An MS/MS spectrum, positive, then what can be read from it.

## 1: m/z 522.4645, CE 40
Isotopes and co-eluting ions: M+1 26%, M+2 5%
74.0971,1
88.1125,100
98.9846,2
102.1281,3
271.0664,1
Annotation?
Precursor ion composition C29H65NO4P+; no structure assigned. RT 4.5 min.
Annotated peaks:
  88.1125: C5H14N+

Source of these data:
Organism: Mus musculus
Acquired on: Thermo Q Exactive Plus Orbitrap
Genotype: Fgf21 floxed control (wild type)
Method: positive ion mode, reversed phase C18
Treatment: transverse aortic constriction
Material: heart
Time: 2 weeks post-surgery
Sample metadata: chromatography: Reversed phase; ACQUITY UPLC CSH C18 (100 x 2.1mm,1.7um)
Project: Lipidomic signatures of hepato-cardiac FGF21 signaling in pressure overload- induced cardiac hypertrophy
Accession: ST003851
